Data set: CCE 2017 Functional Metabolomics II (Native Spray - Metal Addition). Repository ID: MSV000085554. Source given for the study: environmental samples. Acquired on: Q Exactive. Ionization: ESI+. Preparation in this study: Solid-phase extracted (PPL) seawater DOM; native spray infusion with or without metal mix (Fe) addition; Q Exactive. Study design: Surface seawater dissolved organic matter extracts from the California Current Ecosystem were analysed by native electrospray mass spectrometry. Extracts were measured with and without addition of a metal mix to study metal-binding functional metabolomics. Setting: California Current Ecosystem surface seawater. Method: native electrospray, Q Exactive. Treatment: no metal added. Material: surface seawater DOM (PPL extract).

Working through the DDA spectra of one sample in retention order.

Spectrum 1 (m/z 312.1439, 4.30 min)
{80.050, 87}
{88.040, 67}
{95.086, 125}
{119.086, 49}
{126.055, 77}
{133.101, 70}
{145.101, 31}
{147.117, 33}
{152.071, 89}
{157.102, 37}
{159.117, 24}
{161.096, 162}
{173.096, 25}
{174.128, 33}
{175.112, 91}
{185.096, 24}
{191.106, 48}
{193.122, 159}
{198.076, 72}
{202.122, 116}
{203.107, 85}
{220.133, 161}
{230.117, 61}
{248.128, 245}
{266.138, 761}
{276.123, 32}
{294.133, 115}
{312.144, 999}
Fragments: 266.138 C14H20NO4+, 248.128 C14H18NO3+, 220.133 C13H18NO2+, 193.122 C12H17O2+, 161.096 C11H13O+, 95.086 C7H11+. C15H22NO6+; most likely C15H21NO6 as [M+H]+. No structure assigned. Likely class: Carboxylic acids and derivatives. Estimated probability 0.98.
Candidates for C15H21NO6 [M+H]+, with the chance of each: Domoic acid, CC(=CC=CC(C)C(=O)O)C1CNC(C(=O)O)C1CC(=O)O, p=43% | something else, p=57%

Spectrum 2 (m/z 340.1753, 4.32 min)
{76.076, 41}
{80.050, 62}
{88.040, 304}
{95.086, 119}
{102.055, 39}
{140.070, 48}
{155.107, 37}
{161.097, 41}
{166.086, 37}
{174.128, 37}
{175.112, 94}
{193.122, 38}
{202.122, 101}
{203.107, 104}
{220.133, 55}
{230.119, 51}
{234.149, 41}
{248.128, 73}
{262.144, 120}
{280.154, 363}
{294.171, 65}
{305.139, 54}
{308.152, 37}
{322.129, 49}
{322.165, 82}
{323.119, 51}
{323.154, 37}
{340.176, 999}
Main product ions: 280.154 C15H22NO4+, 262.144 C15H20NO3+, 203.107 C13H15O2+, 202.122 C13H16NO+, 95.086 C7H11+, 88.040 C3H6NO2+. Ion formula C17H26NO6+; adduct and structure open. Estimated probability 1.00.

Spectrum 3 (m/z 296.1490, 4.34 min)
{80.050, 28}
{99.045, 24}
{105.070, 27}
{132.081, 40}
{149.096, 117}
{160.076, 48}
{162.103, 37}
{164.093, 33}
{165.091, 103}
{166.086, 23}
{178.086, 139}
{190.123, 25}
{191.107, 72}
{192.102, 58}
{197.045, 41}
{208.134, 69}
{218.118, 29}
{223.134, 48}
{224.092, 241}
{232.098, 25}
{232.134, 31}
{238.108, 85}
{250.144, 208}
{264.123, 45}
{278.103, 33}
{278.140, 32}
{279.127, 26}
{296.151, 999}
Assigned ions: 250.144 C14H20NO3+, 224.092 C11H14NO4+, 178.086 C10H12NO2+, 149.096 C10H13O+. Ion formula probably C15H22NO5+. Estimated probability 0.79.

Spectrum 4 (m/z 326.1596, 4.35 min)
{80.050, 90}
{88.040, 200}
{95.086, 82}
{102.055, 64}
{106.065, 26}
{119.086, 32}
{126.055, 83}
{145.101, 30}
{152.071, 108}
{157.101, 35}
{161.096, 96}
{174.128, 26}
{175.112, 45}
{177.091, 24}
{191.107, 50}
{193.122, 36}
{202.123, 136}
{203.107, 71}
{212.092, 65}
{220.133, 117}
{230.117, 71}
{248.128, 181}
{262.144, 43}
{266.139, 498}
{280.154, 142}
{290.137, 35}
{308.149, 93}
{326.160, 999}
Fragments: 280.154 C15H22NO4+, 266.139 C14H20NO4+, 248.128 C14H18NO3+, 220.133 C13H18NO2+, 202.123 C13H16NO+, 88.040 C3H6NO2+. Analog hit: 3-Pyrrolidineacetic acid, 2-carboxy-4-[(1Z,3E,5R)-5-carboxy-1-methyl-1,3-hexadien-1-yl]-, (2S,3S,4S)- | CC(=CC=CC(C)C(=O)O)C1CNC(C(=O)O)C1CC(=O)O | [M+H]+ | delta +14.0157 | +CH2. Likely C16H23NO6, observed as [M+H]+. Most simply one more CH2 (methylated form or homolog), position undetermined. The formula is firmer than the structure.

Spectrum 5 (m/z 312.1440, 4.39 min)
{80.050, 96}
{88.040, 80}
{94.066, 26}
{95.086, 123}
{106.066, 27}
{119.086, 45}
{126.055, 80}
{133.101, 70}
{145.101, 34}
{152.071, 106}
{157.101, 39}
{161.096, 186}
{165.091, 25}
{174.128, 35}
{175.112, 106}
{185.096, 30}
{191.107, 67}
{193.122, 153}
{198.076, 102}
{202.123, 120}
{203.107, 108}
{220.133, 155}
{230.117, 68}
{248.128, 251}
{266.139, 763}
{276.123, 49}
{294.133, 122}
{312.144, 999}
Main product ions: 266.139 C14H20NO4+, 248.128 C14H18NO3+, 220.133 C13H18NO2+, 161.096 C11H13O+. C15H22NO6+; most likely C15H21NO6 as [M+H]+. No structure assigned. Estimated probability 0.98.
Candidates for C15H21NO6 [M+H]+, with the chance of each: Domoic acid, CC(=CC=CC(C)C(=O)O)C1CNC(C(=O)O)C1CC(=O)O, p=43% | something else, p=57%

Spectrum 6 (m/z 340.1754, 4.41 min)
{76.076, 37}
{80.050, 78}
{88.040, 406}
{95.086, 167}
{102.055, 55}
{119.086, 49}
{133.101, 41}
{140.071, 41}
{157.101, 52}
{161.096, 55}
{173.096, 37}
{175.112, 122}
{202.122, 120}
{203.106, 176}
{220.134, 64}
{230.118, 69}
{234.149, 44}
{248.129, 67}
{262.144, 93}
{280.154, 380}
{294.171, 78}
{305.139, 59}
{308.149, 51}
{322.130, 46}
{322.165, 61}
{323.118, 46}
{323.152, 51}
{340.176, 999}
Fragment formulas: 280.154 C15H22NO4+, 88.040 C3H6NO2+. C17H26NO6+; most likely C17H25NO6 as [M+H]+. No structure assigned. Estimated probability 0.89.

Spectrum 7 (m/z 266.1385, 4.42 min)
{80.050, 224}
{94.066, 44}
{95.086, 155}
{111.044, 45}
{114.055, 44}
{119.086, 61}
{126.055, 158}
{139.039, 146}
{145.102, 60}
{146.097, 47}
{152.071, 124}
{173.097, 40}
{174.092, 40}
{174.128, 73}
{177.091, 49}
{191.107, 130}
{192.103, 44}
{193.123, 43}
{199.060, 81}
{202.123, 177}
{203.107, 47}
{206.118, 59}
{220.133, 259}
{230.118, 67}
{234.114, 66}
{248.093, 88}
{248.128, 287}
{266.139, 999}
Main product ions: 248.128 C14H18NO3+, 220.133 C13H18NO2+, 202.123 C13H16NO+, 80.050 C5H6N+. Ion formula C14H20NO4+; adduct and structure open. Estimated probability 0.99.

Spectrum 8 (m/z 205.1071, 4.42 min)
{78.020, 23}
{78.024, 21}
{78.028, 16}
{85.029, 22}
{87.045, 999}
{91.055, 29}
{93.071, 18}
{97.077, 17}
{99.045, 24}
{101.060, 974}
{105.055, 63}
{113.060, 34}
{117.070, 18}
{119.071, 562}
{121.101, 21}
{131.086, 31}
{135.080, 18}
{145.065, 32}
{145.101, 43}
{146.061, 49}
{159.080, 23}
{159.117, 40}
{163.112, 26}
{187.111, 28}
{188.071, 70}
Fragments: 119.071 C5H11O3+, 105.055 C4H9O3+, 101.060 C5H9O2+, 87.045 C4H7O2+. C9H17O5+; most likely C9H16O5 as [M+H]+. No structure assigned. Estimated probability 0.98.

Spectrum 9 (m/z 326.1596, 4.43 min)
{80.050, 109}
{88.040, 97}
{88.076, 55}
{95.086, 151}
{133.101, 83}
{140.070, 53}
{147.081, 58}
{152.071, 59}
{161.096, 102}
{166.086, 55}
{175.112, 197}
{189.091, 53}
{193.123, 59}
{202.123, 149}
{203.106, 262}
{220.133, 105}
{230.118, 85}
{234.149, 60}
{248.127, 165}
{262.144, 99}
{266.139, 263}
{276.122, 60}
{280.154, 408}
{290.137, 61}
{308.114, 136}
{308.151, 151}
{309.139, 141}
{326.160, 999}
Fragment formulas: 308.151 C16H22NO5+, 280.154 C15H22NO4+, 266.139 C14H20NO4+, 202.123 C13H16NO+, 175.112 C12H15O+, 95.086 C7H11+. C16H24NO6+; most likely C16H23NO6 as [M+H]+. No structure assigned. Estimated probability 0.92.
Candidates for C16H23NO6 [M+H]+, with the chance of each: COC(=O)C(C)C=CC=C(C)C1CNC(C(=O)O)C1CC(=O)O (in silico), p=8% | CC(=CC=CC(C)(C)C(=O)O)C1CNC(C(=O)O)C1CC(=O)O, p=4% | COC(=O)C1NCC(C(C)=CC=CC(C)C(=O)O)C1CC(=O)O (in silico), p=3% | COC(=O)CC1C(C(C)=CC=CC(C)C(=O)O)CNC1C(=O)O (in silico), p=3% | something else, p=82%

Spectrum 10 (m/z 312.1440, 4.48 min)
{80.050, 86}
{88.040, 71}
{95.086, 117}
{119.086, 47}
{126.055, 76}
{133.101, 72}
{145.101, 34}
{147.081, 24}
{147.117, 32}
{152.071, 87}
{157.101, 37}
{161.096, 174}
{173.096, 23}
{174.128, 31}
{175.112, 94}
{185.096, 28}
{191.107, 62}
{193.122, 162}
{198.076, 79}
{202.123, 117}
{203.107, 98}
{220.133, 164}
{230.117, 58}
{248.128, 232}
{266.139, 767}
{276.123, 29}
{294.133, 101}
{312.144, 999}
Fragment formulas: 266.139 C14H20NO4+, 248.128 C14H18NO3+, 161.096 C11H13O+. C15H22NO6+; most likely C15H21NO6 as [M+H]+. No structure assigned. Estimated probability 0.98.
Candidates for C15H21NO6 [M+H]+, with the chance of each: Domoic acid, CC(=CC=CC(C)C(=O)O)C1CNC(C(=O)O)C1CC(=O)O, p=43% | something else, p=57%

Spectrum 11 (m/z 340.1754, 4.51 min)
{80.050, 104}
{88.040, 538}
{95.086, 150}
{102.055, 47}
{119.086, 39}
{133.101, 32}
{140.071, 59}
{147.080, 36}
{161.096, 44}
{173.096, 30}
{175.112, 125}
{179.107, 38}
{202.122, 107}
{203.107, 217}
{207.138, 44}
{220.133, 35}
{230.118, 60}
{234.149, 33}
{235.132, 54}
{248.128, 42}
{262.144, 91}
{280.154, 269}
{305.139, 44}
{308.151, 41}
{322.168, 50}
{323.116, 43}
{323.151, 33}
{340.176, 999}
Main product ions: 280.154 C15H22NO4+, 203.107 C13H15O2+, 95.086 C7H11+, 88.040 C3H6NO2+. C17H26NO6+; most likely C17H25NO6 as [M+H]+. No structure assigned. Estimated probability 0.89.

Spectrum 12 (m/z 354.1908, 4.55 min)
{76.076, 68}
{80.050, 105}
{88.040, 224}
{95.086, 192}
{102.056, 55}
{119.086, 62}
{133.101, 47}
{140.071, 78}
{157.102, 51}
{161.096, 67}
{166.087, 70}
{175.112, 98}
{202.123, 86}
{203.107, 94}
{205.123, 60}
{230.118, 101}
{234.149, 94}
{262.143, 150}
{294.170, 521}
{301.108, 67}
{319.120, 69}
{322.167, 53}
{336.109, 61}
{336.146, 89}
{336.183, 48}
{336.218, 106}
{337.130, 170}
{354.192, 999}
Peaks explained: 294.170 C16H24NO4+, 95.086 C7H11+, 88.040 C3H6NO2+, 80.050 C5H6N+. C18H28NO6+; most likely C18H27NO6 as [M+H]+. No structure assigned. Estimated probability 0.92.
Candidates for C18H27NO6 [M+H]+, with the chance of each: COC(=O)CC1C(C(C)=CC=CC(C)C(=O)OC)CNC1C(=O)OC (in silico), p=14% | something else, p=86%

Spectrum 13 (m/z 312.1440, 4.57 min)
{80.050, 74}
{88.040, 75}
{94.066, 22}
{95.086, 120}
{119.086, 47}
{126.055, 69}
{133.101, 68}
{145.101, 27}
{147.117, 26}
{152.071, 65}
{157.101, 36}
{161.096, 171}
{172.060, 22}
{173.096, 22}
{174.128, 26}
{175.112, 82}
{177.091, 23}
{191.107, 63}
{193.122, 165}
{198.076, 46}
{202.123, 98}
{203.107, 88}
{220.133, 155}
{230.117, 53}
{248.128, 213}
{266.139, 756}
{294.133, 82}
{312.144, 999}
Fragment formulas: 266.139 C14H20NO4+, 248.128 C14H18NO3+. C15H22NO6+; most likely C15H21NO6 as [M+H]+. No structure assigned. Estimated probability 0.98.
Candidates for C15H21NO6 [M+H]+, with the chance of each: Domoic acid, CC(=CC=CC(C)C(=O)O)C1CNC(C(=O)O)C1CC(=O)O, p=43% | something else, p=57%

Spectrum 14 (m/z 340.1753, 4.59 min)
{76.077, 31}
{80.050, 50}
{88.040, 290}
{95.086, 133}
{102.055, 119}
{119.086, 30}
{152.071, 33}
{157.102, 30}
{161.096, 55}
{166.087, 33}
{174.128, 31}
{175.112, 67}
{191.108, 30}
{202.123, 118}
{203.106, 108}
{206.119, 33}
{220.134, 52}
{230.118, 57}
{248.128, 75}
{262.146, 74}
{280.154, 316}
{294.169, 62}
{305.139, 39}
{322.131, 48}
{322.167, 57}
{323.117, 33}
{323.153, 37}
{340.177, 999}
Peaks explained: 280.154 C15H22NO4+, 203.106 C13H15O2+, 202.123 C13H16NO+, 102.055 C4H8NO2+, 95.086 C7H11+, 88.040 C3H6NO2+. C17H26NO6+; most likely C17H25NO6 as [M+H]+. No structure assigned. Likely class: Carboxylic acids and derivatives. Estimated probability 0.89.

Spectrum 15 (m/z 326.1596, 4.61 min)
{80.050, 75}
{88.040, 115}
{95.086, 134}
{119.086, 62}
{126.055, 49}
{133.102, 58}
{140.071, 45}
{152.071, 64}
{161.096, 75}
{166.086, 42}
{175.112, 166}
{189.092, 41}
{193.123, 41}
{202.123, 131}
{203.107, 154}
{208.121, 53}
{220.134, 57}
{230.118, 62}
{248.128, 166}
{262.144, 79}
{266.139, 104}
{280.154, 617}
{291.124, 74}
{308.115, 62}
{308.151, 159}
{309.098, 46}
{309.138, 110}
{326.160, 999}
Assigned ions: 280.154 C15H22NO4+, 248.128 C14H18NO3+, 175.112 C12H15O+. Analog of 3-Pyrrolidineacetic acid, 2-carboxy-4-[(1Z,3E,5R)-5-carboxy-1-methyl-1,3-hexadien-1-yl]-, (2S,3S,4S)- (CC(=CC=CC(C)C(=O)O)C1CNC(C(=O)O)C1CC(=O)O); mass difference +14.0157, +CH2. Formula C16H23NO6, [M+H]+. The scaffold is a hypothesis.

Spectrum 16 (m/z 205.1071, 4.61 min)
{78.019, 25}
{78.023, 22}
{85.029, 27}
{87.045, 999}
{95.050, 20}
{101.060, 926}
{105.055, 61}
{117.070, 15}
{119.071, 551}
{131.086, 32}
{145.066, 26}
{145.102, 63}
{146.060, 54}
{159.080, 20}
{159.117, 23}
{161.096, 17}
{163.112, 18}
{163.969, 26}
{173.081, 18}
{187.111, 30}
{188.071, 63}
Assigned ions: 119.071 C5H11O3+, 105.055 C4H9O3+, 101.060 C5H9O2+, 87.045 C4H7O2+. C9H17O5+; most likely C9H16O5 as [M+H]+. No structure assigned. Estimated probability 0.98.

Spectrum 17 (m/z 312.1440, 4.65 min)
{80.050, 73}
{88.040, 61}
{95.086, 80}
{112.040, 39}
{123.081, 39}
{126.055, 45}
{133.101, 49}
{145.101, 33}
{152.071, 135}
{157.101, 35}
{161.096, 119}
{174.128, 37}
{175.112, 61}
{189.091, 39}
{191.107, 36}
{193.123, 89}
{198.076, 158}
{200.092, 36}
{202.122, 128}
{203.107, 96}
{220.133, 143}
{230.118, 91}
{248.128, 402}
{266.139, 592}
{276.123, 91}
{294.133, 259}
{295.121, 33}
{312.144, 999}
Main product ions: 266.139 C14H20NO4+, 248.128 C14H18NO3+. Neutral formula C15H21NO6 ([M+H]+); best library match 3-Pyrrolidineacetic acid, 2-carboxy-4-[(1Z,3E,5R)-5-carboxy-1-methyl-1,3-hexadien-1-yl]-, (2S,3S,4S)-, SMILES CC(=CC=CC(C)C(=O)O)C1CNC(C(=O)O)C1CC(=O)O.

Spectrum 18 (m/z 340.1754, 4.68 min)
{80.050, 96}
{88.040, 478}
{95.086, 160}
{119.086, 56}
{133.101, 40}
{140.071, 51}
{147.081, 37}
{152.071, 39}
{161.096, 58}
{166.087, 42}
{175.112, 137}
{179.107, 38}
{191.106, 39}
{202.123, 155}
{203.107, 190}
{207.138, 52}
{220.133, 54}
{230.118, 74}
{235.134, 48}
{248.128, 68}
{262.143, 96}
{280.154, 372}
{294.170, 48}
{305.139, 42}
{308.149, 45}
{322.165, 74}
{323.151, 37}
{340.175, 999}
Fragment formulas: 280.154 C15H22NO4+, 203.107 C13H15O2+, 202.123 C13H16NO+, 175.112 C12H15O+, 95.086 C7H11+, 88.040 C3H6NO2+. C17H26NO6+; most likely C17H25NO6 as [M+H]+. No structure assigned. Estimated probability 0.75.

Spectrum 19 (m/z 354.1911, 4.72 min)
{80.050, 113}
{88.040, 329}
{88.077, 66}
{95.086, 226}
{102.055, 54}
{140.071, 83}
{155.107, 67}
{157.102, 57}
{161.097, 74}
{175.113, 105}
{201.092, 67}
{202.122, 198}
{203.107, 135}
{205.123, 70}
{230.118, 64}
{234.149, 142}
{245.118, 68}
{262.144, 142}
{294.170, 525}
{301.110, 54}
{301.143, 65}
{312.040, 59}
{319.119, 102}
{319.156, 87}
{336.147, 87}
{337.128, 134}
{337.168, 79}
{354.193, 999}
Fragments: 294.170 C16H24NO4+, 95.086 C7H11+, 88.040 C3H6NO2+. C18H28NO6+; most likely C18H27NO6 as [M+H]+. No structure assigned. Estimated probability 0.93.
Candidates for C18H27NO6 [M+H]+, with the chance of each: COC(=O)CC1C(C(C)=CC=CC(C)C(=O)OC)CNC1C(=O)OC (in silico), p=14% | something else, p=86%

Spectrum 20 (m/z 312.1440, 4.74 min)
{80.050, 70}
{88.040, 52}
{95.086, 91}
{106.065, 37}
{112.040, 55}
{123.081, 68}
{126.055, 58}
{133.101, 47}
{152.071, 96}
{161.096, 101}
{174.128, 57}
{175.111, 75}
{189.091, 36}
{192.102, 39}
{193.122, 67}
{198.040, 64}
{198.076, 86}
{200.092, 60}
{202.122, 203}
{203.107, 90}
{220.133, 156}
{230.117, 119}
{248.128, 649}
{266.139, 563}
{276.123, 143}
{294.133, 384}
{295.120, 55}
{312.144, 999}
Fragments: 294.133 C15H20NO5+, 276.123 C15H18NO4+, 266.139 C14H20NO4+, 248.128 C14H18NO3+, 230.117 C14H16NO2+, 161.096 C11H13O+. C15H21NO6, [M+H]+: 3-Pyrrolidineacetic acid, 2-carboxy-4-[(1Z,3E,5R)-5-carboxy-1-methyl-1,3-hexadien-1-yl]-, (2S,3S,4S)- or an isomer (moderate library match). CC(=CC=CC(C)C(=O)O)C1CNC(C(=O)O)C1CC(=O)O

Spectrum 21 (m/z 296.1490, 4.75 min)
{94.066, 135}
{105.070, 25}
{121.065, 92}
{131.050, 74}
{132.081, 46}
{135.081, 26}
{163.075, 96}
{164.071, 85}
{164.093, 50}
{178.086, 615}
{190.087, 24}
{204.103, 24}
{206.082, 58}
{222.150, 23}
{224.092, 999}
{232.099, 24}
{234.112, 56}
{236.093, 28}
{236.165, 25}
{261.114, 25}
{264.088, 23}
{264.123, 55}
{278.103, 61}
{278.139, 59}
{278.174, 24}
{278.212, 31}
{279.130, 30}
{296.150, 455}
Fragment formulas: 224.092 C11H14NO4+, 178.086 C10H12NO2+, 164.071 C9H10NO2+, 163.075 C10H11O2+, 121.065 C8H9O+, 94.066 C6H8N+. Ion formula C15H22NO5+; adduct and structure open. Estimated probability 0.99.

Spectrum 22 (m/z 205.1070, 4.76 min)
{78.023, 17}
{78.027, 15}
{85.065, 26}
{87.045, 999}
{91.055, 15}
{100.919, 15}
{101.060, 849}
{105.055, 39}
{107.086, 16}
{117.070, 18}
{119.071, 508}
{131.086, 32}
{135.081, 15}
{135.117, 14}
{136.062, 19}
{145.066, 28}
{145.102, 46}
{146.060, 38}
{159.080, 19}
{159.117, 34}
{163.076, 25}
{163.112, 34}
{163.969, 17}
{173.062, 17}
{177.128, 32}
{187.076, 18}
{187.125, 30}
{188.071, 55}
Main product ions: 101.060 C5H9O2+, 87.045 C4H7O2+. C9H17O5+; most likely C9H16O5 as [M+H]+. No structure assigned. Estimated probability 0.98.
